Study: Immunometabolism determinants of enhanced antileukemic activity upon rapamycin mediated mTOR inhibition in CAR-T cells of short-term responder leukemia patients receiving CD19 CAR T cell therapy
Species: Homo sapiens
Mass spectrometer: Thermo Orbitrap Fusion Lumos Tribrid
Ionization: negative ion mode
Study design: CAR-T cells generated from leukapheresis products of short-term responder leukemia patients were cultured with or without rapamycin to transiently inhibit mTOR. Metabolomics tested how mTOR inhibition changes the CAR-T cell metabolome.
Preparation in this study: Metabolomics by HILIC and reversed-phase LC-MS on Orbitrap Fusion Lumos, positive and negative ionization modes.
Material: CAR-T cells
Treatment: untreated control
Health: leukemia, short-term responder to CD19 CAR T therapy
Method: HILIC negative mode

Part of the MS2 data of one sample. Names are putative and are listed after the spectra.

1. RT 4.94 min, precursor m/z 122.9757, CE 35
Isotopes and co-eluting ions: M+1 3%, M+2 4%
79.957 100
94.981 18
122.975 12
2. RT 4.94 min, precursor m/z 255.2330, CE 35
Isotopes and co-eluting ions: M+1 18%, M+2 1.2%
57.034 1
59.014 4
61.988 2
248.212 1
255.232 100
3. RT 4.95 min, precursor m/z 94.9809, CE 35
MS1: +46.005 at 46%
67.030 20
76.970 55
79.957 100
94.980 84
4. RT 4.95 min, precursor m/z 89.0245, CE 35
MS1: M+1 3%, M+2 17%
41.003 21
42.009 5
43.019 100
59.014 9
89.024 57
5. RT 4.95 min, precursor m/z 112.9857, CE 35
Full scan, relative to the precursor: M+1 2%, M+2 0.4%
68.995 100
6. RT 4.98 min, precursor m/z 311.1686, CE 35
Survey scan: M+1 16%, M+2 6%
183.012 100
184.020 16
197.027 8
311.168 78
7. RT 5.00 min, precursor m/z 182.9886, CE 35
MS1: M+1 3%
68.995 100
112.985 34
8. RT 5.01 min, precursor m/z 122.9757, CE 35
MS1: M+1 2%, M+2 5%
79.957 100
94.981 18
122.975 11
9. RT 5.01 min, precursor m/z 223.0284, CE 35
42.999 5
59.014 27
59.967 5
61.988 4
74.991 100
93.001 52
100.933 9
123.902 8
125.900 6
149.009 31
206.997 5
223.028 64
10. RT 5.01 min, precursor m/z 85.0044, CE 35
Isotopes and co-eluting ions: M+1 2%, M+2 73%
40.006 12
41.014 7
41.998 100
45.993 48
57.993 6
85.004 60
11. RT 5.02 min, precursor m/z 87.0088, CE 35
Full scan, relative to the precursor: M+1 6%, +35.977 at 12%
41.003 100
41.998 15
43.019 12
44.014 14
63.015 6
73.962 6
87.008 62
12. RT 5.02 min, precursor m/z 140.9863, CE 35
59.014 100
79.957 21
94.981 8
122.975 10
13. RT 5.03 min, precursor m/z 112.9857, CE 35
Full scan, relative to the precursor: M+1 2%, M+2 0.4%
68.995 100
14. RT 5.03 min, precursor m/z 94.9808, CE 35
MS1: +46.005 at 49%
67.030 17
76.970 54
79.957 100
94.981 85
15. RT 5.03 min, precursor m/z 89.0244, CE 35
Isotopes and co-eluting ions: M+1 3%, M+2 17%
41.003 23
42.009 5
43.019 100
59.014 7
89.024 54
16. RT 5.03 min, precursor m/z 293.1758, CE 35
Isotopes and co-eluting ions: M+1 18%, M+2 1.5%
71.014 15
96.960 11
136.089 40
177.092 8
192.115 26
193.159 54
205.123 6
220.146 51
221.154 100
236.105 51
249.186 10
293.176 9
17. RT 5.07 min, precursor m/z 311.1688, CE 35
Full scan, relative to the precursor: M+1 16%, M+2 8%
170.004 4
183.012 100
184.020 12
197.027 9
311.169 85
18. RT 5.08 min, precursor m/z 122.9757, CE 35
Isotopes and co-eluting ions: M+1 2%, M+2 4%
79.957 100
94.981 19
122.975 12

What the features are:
1 (122.9757): Likely formula C2H4O4S ([M-H]-, ion C2H3O4S-). Likely class: Organic sulfonic acids and derivatives. (p = 1.00).
Peak formulas, by exact mass: 94.981 = CH3O3S- (CO lost) | 122.975 = C2H3O4S- precursor
Structure candidates for C2H4O4S [M-H]-, most likely first: Sulfoacetaldehyde, O=CCS(=O)(=O)O, p=0.48 | oxirane-2-sulfonic acid, O=S(=O)(O)C1CO1, p=0.04 | other, p=0.48
2 (255.2330): Composition C16H31O2-; not identified further.
Peak formulas, by exact mass: 57.034 = C3H5O- (C13H26O lost) | 59.014 = C2H3O2- (C14H28 lost) | 255.232 = C16H31O2- precursor
3 (94.9809): Composition CH3O3S-; not identified further. Possibly formed in the source. (p = 0.95).
Peak formulas, by exact mass: 76.970 = CHO2S- (H2O lost) | 94.980 = CH3O3S- precursor
4 (89.0245): Composition C3H5O3-; not identified further. (p = 1.00).
Peak formulas, by exact mass: 41.003 = C2HO- (CH4O2 lost) | 43.019 = C2H3O- (CH2O2 lost) | 59.014 = C2H3O2- (CH2O lost) | 89.024 = C3H5O3- precursor
5 (112.9857): Likely formula C2HF3O2 ([M-H]-, ion C2F3O2-). Likely class: Carboxylic acids and derivatives. (p = 0.99).
Peak formulas, by exact mass: 68.995 = CF3- (CO2 lost)
Structure candidates for C2HF3O2 [M-H]-, most likely first: Trifluoroacetic acid, O=C(O)C(F)(F)F, p=0.52 | other, p=0.48
6 (311.1686): Likely formula C17H28O3S ([M-H]-, ion C17H27O3S-). Likely class: Benzene and substituted derivatives. (p = 0.99).
Peak formulas, by exact mass: 183.012 = C8H7O3S- (C9H20 lost) | 184.020 = C8H8O3S-• | 197.027 = C9H9O3S- (C8H18 lost) | 311.168 = C17H27O3S- precursor
Structure candidates for C17H28O3S [M-H]-, most likely first: 4-undecan-3-ylbenzenesulfonic acid, CCCCCCCCC(CC)c1ccc(S(=O)(=O)O)cc1, p=0.13 | 4-undecan-6-ylbenzenesulfonic acid, CCCCCC(CCCCC)c1ccc(S(=O)(=O)O)cc1, p=0.11 | C11-LAS, CCCCCCC(CCCC)c1ccc(S(=O)(=O)O)cc1, p=0.07 | 4-undecan-2-ylbenzenesulfonic acid, CCCCCCCCCC(C)c1ccc(S(=O)(=O)O)cc1, p=0.07 | other, p=0.62
7 (182.9886): No confident match or formula.
8 (122.9757): Likely formula C2H4O4S ([M-H]-, ion C2H3O4S-). Likely class: Organic sulfonic acids and derivatives. (p = 1.00).
Peak formulas, by exact mass: 94.981 = CH3O3S- (CO lost) | 122.975 = C2H3O4S- precursor
Structure candidates for C2H4O4S [M-H]-, most likely first: Sulfoacetaldehyde, O=CCS(=O)(=O)O, p=0.48 | oxirane-2-sulfonic acid, O=S(=O)(O)C1CO1, p=0.04 | other, p=0.48
9 (223.0284): Formula only (level 4): ion C7H11O6S-; adduct uncertain.
Peak formulas, by exact mass: 59.014 = C2H3O2- (C5H8O4S lost) | 74.991 = C2H3OS- (C5H8O5 lost) | 93.001 = C2H5O2S- (C5H6O4 lost) | 149.009 = C4H5O6- (C3H6S lost) | 206.997 = C6H7O6S- (CH4 lost) | 223.028 = C7H11O6S- precursor
10 (85.0044): Composition C2HN2O2-; not identified further.
Peak formulas, by exact mass: 41.998 = CNO- (HNCO lost) | 57.993 = CNO2- (HCN lost) | 85.004 = C2HN2O2- precursor
11 (87.0088): Composition C3H3O3-; not identified further. (p = 1.00).
Peak formulas, by exact mass: 41.003 = C2HO- (CH2O2 lost) | 43.019 = C2H3O- (CO2 lost) | 87.008 = C3H3O3- precursor
12 (140.9863): Composition C2H5O5S-; not identified further. Likely class: Organic sulfonic acids and derivatives.
Peak formulas, by exact mass: 59.014 = C2H3O2- (H2O3S lost) | 94.981 = CH3O3S- (CH2O2 lost) | 122.975 = C2H3O4S- (H2O lost)
13 (112.9857): Likely formula C2HF3O2 ([M-H]-, ion C2F3O2-). Likely class: Carboxylic acids and derivatives. (p = 0.99).
Peak formulas, by exact mass: 68.995 = CF3- (CO2 lost)
Structure candidates for C2HF3O2 [M-H]-, most likely first: Trifluoroacetic acid, O=C(O)C(F)(F)F, p=0.52 | other, p=0.48
14 (94.9808): Composition CH3O3S-; not identified further. Possibly formed in the source.
Peak formulas, by exact mass: 76.970 = CHO2S- (H2O lost) | 94.981 = CH3O3S- precursor
15 (89.0244): Composition C3H5O3-; not identified further. (p = 1.00).
Peak formulas, by exact mass: 41.003 = C2HO- (CH4O2 lost) | 43.019 = C2H3O- (CH2O2 lost) | 59.014 = C2H3O2- (CH2O lost) | 89.024 = C3H5O3- precursor
16 (293.1758): Precursor ion composition C17H25O4-; no structure assigned.
Peak formulas, by exact mass: 71.014 = C3H3O2- | 136.089 = C9H12O-• | 177.092 = C11H13O2- (C6H12O2 lost) | 192.115 = C12H16O2-• | 193.159 = C13H21O- (C4H4O3 lost) | 205.123 = C13H17O2- (C4H8O2 lost) | 220.146 = C14H20O2-• | 221.154 = C14H21O2- (C3H4O2 lost) | 236.105 = C13H16O4-• | 249.186 = C16H25O2- (CO2 lost) | 293.176 = C17H25O4- precursor
17 (311.1688): Likely formula C17H28O3S ([M-H]-, ion C17H27O3S-).
Peak formulas, by exact mass: 183.012 = C8H7O3S- (C9H20 lost) | 184.020 = C8H8O3S-• | 197.027 = C9H9O3S- (C8H18 lost) | 311.169 = C17H27O3S- precursor
Structure candidates for C17H28O3S [M-H]-, most likely first: 4-undecan-3-ylbenzenesulfonic acid, CCCCCCCCC(CC)c1ccc(S(=O)(=O)O)cc1, p=0.13 | 4-undecan-6-ylbenzenesulfonic acid, CCCCCC(CCCCC)c1ccc(S(=O)(=O)O)cc1, p=0.11 | C11-LAS, CCCCCCC(CCCC)c1ccc(S(=O)(=O)O)cc1, p=0.07 | 4-undecan-2-ylbenzenesulfonic acid, CCCCCCCCCC(C)c1ccc(S(=O)(=O)O)cc1, p=0.07 | other, p=0.62
18 (122.9757): Likely formula C2H4O4S ([M-H]-, ion C2H3O4S-).
Peak formulas, by exact mass: 94.981 = CH3O3S- (CO lost) | 122.975 = C2H3O4S- precursor
Structure candidates for C2H4O4S [M-H]-, most likely first: Sulfoacetaldehyde, O=CCS(=O)(=O)O, p=0.48 | oxirane-2-sulfonic acid, O=S(=O)(O)C1CO1, p=0.04 | other, p=0.48
